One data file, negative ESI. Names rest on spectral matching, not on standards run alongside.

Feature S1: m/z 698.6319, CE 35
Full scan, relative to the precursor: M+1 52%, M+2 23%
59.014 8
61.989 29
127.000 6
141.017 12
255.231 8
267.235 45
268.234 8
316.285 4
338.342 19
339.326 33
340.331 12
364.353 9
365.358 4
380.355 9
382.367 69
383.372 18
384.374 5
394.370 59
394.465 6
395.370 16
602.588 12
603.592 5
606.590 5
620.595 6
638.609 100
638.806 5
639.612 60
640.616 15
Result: The ion is C42H84NO6-. Confidence 1.00. It comes off at 7.5 min.
Assigned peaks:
- 59.014 = C2H3O2-
- 316.285 = C18H38NO3-
- 338.342 = C22H44NO-
- 339.326 = C22H43O2-
- 380.355 = C24H46NO2-
- 394.370 = C25H48NO2-
- 602.588 = C40H76NO2- (C2H8O4 lost)
- 638.609 = C40H80NO4- (C2H4O2 lost)

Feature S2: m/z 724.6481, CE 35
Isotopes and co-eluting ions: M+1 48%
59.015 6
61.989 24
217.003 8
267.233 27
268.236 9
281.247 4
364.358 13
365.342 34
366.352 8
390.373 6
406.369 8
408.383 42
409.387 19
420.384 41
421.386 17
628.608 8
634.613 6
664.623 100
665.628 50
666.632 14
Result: The ion is C44H86NO6-. Confidence 0.99. It comes off at 7.6 min.
Assigned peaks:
- 267.233 = C17H31O2-
- 281.247 = C18H33O2-
- 364.358 = C24H46NO-
- 365.342 = C24H45O2-
- 390.373 = C26H48NO-
- 406.369 = C26H48NO2-
- 420.384 = C27H50NO2-
- 634.613 = C41H80NO3- (C3H6O3 lost)
- 664.623 = C42H82NO4- (C2H4O2 lost)

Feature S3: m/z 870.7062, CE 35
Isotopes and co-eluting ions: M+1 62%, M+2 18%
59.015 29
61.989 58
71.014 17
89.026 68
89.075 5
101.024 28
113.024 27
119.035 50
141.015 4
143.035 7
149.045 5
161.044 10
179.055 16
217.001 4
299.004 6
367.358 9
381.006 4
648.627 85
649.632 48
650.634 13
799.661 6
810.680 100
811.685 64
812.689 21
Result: The ion is C50H96NO10-. Confidence 0.99. It comes off at 7.7 min.
Assigned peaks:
- 59.015 = C2H3O2-
- 71.014 = C3H3O2-
- 101.024 = C4H5O3-
- 113.024 = C5H5O3-
- 119.035 = C4H7O4-
- 143.035 = C6H7O4-
- 149.045 = C5H9O5-
- 367.358 = C24H47O2-
- 648.627 = C42H82NO3-
- 810.680 = C48H92NO8- (C2H4O2 lost)

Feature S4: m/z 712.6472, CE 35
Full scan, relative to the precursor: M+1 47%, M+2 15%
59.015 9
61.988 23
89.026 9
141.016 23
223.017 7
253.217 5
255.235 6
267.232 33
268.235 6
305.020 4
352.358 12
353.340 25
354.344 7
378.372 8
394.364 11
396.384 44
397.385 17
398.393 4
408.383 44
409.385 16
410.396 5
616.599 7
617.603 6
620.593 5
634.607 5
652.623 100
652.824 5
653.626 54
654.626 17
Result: The ion is C43H86NO6-. Confidence 1.00. It comes off at 7.8 min.
Assigned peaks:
- 253.217 = C16H29O2-
- 267.232 = C17H31O2-
- 352.358 = C23H46NO-
- 396.384 = C25H50NO2-
- 408.383 = C26H50NO2-
- 652.623 = C41H82NO4- (C2H4O2 lost)

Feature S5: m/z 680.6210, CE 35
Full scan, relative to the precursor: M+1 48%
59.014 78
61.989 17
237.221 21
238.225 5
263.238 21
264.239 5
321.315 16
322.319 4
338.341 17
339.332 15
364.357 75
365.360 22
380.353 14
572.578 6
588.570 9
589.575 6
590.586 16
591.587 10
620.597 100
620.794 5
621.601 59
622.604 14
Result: The ion is C42H82NO5-. Class: Sphingolipids. Confidence 1.00. It comes off at 7.8 min.
Assigned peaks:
- 59.014 = C2H3O2-
- 263.238 = C18H31O-
- 321.315 = C22H41O-
- 364.357 = C24H46NO-
- 380.353 = C24H46NO2-
- 572.578 = C39H74NO-
- 588.570 = C39H74NO2- (C3H8O3 lost)
- 590.586 = C39H76NO2- (C3H6O3 lost)
- 620.597 = C40H78NO3- (C2H4O2 lost)

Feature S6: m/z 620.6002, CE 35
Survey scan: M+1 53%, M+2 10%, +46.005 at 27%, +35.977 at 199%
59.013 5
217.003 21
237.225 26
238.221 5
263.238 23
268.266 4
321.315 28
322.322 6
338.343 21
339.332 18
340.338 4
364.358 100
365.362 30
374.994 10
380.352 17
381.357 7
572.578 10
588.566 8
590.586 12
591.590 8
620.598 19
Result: C40H79NO3, seen as [M-H]-: Cer 40:1;O2. May be an in-source fragment of S5. It comes off at 7.9 min.
Assigned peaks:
- 263.238 = C18H31O-
- 268.266 = C17H34NO-
- 321.315 = C22H41O-
- 338.343 = C22H44NO-
- 364.358 = C24H46NO-
- 380.352 = C24H46NO2-
- 572.578 = C39H74NO- (CH4O2 lost)
- 590.586 = C39H76NO2- (CH2O lost)
- 620.598 = C40H78NO3- precursor

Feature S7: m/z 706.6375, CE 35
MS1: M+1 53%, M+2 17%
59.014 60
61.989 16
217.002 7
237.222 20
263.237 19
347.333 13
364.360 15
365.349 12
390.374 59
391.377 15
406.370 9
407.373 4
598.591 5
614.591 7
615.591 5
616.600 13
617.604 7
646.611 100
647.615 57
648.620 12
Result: The ion is C44H84NO5-. Confidence 0.99. It comes off at 7.9 min.
Assigned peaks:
- 59.014 = C2H3O2-
- 237.222 = C16H29O-
- 263.237 = C18H31O-
- 347.333 = C24H43O-
- 364.360 = C24H46NO-
- 390.374 = C26H48NO-
- 406.370 = C26H48NO2-
- 615.591 = C38H79O5- (C6H5N lost)
- 646.611 = C42H80NO3- (C2H4O2 lost)

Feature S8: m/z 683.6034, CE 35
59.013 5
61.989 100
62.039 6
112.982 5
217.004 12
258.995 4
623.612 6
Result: Not annotated. It comes off at 8.0 min.

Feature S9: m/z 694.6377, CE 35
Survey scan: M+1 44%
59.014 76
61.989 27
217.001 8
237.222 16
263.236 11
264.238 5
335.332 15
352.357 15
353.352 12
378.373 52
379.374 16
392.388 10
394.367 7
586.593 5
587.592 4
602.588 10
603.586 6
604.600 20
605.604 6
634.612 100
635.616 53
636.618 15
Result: The ion is C43H84NO5-. Confidence 1.00. It comes off at 8.2 min.
Assigned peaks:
- 59.014 = C2H3O2-
- 237.222 = C16H29O-
- 335.332 = C23H43O-
- 352.357 = C23H46NO-
- 378.373 = C25H48NO-
- 392.388 = C26H50NO-
- 394.367 = C25H48NO2-
- 586.593 = C40H76NO-
- 602.588 = C40H76NO2- (C3H8O3 lost)
- 634.612 = C41H80NO3- (C2H4O2 lost)

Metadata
Mass spectrometer: Agilent 6530 QTOF
Preparation in this study: Serum extracted with chloroform/methanol/water; aqueous phase for metabolomics, organic phase for lipidomics; reversed-phase C18, Agilent 6530 QTOF, MS-only mode with pooled QC MS/MS.
Method: lipidomics, negative mode, reversed phase C18, Agilent 6530 QTOF
Run type: pooled QC
This injection: chromatography: Reversed phase; Agilent ZORBAX Eclipse Plus C18 (50 x 2.1mm,1.8um); sample source: Serum; material: Blood (serum)
Title: A multi-omic census reveals obesity-associated microRNA miR-let-7 as novel instigator of adipose mitochondrial dysfunction and of intergenerational metabolic decline.
